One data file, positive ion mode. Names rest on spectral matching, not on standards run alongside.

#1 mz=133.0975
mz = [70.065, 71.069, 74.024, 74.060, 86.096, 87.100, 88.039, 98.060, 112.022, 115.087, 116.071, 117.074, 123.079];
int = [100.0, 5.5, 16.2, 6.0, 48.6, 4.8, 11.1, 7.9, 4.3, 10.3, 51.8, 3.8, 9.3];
label = ["C4H8N+ (loss of CH5NO2)", "", "C2H4NO2+ (loss of C3H9N)", "C3H8NO+ (loss of C2H5NO)", "", "", "C3H6NO2+ (loss of C2H7N)", "C5H8NO+ (loss of H2O + NH3)", "", "C5H11N2O+ (loss of H2O)", "C5H10NO2+ (loss of NH3)", "", ""]
Annotation: The ion is C5H13N2O2+. Likely class: Carboxylic acids and derivatives. Retention 0.3 min.

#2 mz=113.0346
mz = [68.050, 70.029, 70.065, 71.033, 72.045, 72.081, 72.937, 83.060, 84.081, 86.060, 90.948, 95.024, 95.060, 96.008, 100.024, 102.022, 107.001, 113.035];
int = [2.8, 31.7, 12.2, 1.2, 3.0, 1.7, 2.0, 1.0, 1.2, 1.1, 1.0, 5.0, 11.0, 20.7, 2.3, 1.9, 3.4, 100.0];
label = ["", "C3H4NO+ (loss of HNCO)", "", "", "", "", "", "", "", "", "", "C4H3N2O+ (loss of H2O)", "", "C4H2NO2+ (loss of NH3)", "", "", "", "C4H5N2O2+ precursor"]
Annotation: Ion C4H5N2O2+, likely [M+H]+ of C4H4N2O2; structure open. Retention 0.4 min.
Structure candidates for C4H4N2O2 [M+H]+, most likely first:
- Uracil, O=c1cc[nH]c(=O)[nH]1: 35%
- 4-iminooxazin-3-one, N=c1cco[nH]c1=O: 5%
- something else: 60%

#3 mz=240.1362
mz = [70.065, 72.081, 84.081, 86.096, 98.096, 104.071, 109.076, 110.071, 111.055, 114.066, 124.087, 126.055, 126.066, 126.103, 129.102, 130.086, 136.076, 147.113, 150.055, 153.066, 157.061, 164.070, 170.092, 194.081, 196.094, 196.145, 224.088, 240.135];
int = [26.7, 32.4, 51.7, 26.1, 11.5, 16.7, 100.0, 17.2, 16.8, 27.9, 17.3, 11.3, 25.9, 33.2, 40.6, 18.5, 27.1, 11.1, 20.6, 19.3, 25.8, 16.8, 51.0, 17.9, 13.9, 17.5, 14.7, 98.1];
label = ["C4H8N+", "C4H10N+", "C5H10N+", "C5H12N+", "C6H12N+", "C4H10NO2+", "C6H9N2+", "C5H8N3+", "C5H7N2O+", "C4H8N3O+", "C6H10N3+", "C6H8NO2+", "C5H8N3O+", "C6H12N3+", "C6H13N2O+", "C6H12NO2+", "C8H10NO+", "C6H15N2O2+ (loss of C5H3NO)", "C8H8NO2+ (loss of C3H10N2O)", "C7H9N2O2+ (loss of C4H9NO)", "C6H9N2O3+ (loss of C5H9N)", "C9H10NO2+ (loss of C2H8N2O)", "C7H12N3O2+ (loss of C4H6O)", "C10H12NO3+ (loss of CH6N2)", "", "C10H18N3O+ (loss of CO2)", "", "C11H18N3O3+ precursor"]
Annotation: Ion C11H18N3O3+, likely [M+H]+ of C11H17N3O3; structure open. Likely class: Carboxylic acids and derivatives. Retention 0.4 min.
Structure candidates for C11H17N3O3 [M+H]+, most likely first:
- CCCC(=O)NC(Cc1cncn1C)C(=O)O (in silico): 22%
- something else: 78%

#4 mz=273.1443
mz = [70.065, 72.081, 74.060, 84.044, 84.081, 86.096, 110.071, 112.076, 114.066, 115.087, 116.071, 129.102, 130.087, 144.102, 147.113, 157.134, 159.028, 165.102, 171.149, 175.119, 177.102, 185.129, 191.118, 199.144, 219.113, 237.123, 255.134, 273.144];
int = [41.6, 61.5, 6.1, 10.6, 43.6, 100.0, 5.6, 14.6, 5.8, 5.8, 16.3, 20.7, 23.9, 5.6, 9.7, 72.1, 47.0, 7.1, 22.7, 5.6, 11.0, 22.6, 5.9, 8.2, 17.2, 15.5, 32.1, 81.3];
label = ["C4H8N+", "C4H10N+", "C3H8NO+", "C4H6NO+", "C5H10N+", "C5H12N+", "", "C6H10NO+", "", "C5H11N2O+", "C5H10NO2+", "C6H13N2O+", "C6H12NO2+", "C7H14NO2+", "C6H15N2O2+", "C8H17N2O+", "C6H7O5+", "C9H13N2O+", "C9H19N2O+", "", "C10H13N2O+ (loss of C2H8O4)", "C9H17N2O2+ (loss of C3H4O3)", "C11H15N2O+ (loss of CH6O4)", "C10H19N2O2+ (loss of C2H2O3)", "C12H15N2O2+ (loss of 3 H2O)", "C12H17N2O3+ (loss of 2 H2O)", "C12H19N2O4+ (loss of H2O)", "C12H21N2O5+ precursor"]
Annotation: Ion formula probably C12H21N2O5+. Retention 0.5 min.
Structure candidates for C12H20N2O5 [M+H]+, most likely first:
- NCCCCC(NC(=O)CC=CCC(=O)O)C(=O)O (in silico): 12%
- NC(CCCCC(=O)O)C(=O)N1CCCC1C(=O)O: 7%
- something else: 81%

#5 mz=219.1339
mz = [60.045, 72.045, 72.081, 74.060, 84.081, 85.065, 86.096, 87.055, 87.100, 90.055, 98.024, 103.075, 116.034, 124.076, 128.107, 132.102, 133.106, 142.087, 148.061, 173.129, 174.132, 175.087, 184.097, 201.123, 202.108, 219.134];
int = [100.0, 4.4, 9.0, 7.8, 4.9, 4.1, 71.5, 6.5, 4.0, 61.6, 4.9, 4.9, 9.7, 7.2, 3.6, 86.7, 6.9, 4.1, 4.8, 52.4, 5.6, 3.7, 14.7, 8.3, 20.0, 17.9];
label = ["C2H6NO+", "", "C4H10N+", "", "", "", "C5H12N+", "C3H7N2O+", "", "C3H8NO2+", "", "", "", "", "C7H14NO+ (loss of C2H5NO3)", "C6H14NO2+ (loss of C3H5NO2)", "", "", "", "C8H17N2O2+ (loss of CH2O2)", "", "", "C9H14NO3+ (loss of H2O + NH3)", "C9H17N2O3+ (loss of H2O)", "C9H16NO4+ (loss of NH3)", "C9H19N2O4+ precursor"]
Annotation: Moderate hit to Serylleucine, CC(C)CC(NC(=O)C(N)CO)C(=O)O; C9H18N2O4 as [M+H]+. The formula is firmer than the structure. Alternative with the same formula: Ser-Ile (CCC(C)C(NC(=O)C(N)CO)C(=O)O). Compound class: Organic acids and derivatives / Carboxylic acids and derivatives. Retention 0.7 min.

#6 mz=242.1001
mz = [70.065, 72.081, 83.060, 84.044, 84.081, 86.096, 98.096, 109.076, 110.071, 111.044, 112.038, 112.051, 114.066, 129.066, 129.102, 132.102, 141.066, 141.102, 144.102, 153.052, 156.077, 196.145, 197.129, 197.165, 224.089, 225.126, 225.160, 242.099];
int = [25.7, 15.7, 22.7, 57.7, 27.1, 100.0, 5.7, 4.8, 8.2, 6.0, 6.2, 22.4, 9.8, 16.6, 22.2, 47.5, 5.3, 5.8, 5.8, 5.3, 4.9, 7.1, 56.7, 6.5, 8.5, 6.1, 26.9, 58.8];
label = ["C4H8N+", "C4H10N+", "", "C4H6NO+", "C5H10N+", "C5H12N+", "C6H12N+", "", "", "C6H7O2+", "C3H7NNaO2+", "", "", "", "", "C6H14NO2+", "", "", "C7H14NO2+ (loss of C2H3NaO3)", "C6H10NaO3+ (loss of C3H7NO2)", "", "", "", "", "C9H15NNaO4+ (loss of H2O)", "", "", "C9H17NNaO5+ precursor"]
Annotation: Ion C9H17NNaO5+, likely [M+Na]+ of C9H17NO5; structure open. Retention 0.7 min.
Structure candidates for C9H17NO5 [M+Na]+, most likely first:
- pantothenic acid, CC(C)(CO)C(O)C(=O)NCCC(=O)O: 17%
- something else: 83%

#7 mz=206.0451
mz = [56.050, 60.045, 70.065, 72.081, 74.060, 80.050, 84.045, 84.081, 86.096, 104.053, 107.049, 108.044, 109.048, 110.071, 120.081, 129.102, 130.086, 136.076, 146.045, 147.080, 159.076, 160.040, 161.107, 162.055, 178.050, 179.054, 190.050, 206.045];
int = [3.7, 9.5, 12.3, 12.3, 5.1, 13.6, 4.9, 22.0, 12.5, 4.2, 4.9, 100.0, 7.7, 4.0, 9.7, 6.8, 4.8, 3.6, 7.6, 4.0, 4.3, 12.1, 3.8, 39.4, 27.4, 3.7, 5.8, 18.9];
label = ["", "", "", "", "", "", "", "", "", "", "C7H7O+ (loss of C3HNO3)", "C6H6NO+ (loss of C4H2O3)", "", "", "", "", "", "", "", "", "", "C9H6NO2+ (loss of CH2O2)", "", "C9H8NO2+ (loss of CO2)", "C9H8NO3+ (loss of CO)", "", "", "C10H8NO4+ precursor"]
Annotation: The ion is C10H8NO4+. Retention 0.8 min.

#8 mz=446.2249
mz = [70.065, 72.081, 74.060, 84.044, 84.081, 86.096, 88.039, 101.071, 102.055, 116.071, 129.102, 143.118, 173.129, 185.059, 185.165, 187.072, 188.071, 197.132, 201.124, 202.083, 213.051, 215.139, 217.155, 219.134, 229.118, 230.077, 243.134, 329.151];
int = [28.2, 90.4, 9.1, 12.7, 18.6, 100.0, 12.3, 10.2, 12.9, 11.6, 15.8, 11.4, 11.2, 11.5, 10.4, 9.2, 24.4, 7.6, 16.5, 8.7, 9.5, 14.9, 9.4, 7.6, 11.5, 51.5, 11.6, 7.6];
label = ["C4H8N+", "C4H10N+", "C3H8NO+", "C4H6NO+", "C5H10N+", "C5H12N+", "C3H6NO2+", "C4H9N2O+", "C4H8NO2+", "C5H10NO2+", "C6H13N2O+", "C7H15N2O+", "C8H17N2O2+", "", "C10H21N2O+", "C7H11N2O4+", "C11H10NO2+", "C15H17+", "C9H17N2O3+", "C7H12N3O4+", "C8H9N2O5+", "C10H19N2O3+", "C10H21N2O3+", "C9H19N2O4+", "C10H17N2O4+", "C8H12N3O5+", "C11H19N2O4+", ""]
Annotation: Ion C18H32N5O8+, likely [M+H]+ of C18H31N5O8; structure open. Likely class: Polypeptides. Retention 1.1 min.

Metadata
Organism: Mus musculus
Instrument: Q-Exactive
Preparation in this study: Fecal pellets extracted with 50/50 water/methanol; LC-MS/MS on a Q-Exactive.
Extract: 50/50 water/methanol
Time: collection 1
Treatment: room air control
Setting: On counter
Genotype: LDLR knockout
Medium: high-fat diet
Material: feces
Latitude and longitude as deposited: 32.84 N, 117.26 W
Cage: 8
Dose: 6 weeks
Study: Mouse Fecal Metabolites
MassIVE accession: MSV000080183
